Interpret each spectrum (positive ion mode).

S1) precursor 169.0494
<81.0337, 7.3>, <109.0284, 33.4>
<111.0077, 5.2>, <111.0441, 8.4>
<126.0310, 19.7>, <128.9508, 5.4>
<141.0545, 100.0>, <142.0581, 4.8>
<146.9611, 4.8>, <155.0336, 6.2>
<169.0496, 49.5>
Composition C8H9O4+; not identified further. Estimated probability 1.00. tR 118 s.
Annotated peaks: 169.0496 precursor; 155.0336 C7H7O4+ (loss of CH2); 141.0545 C7H9O3+ (loss of CO); 126.0310 C6H6O3+•; 111.0441 C6H7O2+ (loss of C2H2O2); 111.0077 C5H3O3+ (loss of C3H6O); 109.0284 C6H5O2+ (loss of C2H4O2); 81.0337 C5H5O+ (loss of C3H4O3)

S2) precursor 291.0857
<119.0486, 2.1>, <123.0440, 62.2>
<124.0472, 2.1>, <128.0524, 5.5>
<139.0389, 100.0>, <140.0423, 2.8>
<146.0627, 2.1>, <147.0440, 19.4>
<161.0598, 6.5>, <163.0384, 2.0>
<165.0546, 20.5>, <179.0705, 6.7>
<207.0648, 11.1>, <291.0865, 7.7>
Level 2: epicatechin | C15H14O6 | [M+H]+ | Oc1cc(O)c2c(c1)OC(c1ccc(O)c(O)c1)C(O)C2 The spectrum does not separate it from 3`,4,4`,5,7-Pentahydroxyflavan (Oc1cc(O)c2c(c1)OC(c1ccc(O)c(O)c1)CC2O). tR 119 s.
Annotated peaks: 291.0865 precursor; 207.0648 C11H11O4+ (loss of C4H4O2); 179.0705 C10H11O3+; 165.0546 C9H9O3+; 163.0384 C9H7O3+; 161.0598 C10H9O2+; 147.0440 C9H7O2+; 139.0389 C7H7O3+; 123.0440 C7H7O2+; 119.0486 C8H7O+

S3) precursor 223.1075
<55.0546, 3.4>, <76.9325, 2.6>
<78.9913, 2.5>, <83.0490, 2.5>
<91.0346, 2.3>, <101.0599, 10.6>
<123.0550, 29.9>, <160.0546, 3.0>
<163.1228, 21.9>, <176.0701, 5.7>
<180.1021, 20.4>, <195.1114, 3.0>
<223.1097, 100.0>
No annotation. tR 108 s.

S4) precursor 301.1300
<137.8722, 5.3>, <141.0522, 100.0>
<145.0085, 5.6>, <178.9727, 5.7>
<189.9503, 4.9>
Unassigned. tR 118 s.

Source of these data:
Organism or sample type: Homo sapiens
Instrument: Q Exactive
Time: visit 1
Method: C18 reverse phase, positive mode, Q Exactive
Extract: ethanol-water (9:1)
Material: stool
Treatment: sleep restriction/sleep loss
Dataset: ONR Primary - Stool
Tags: metabolomics, GNPS, Humans, Sleep
Accession: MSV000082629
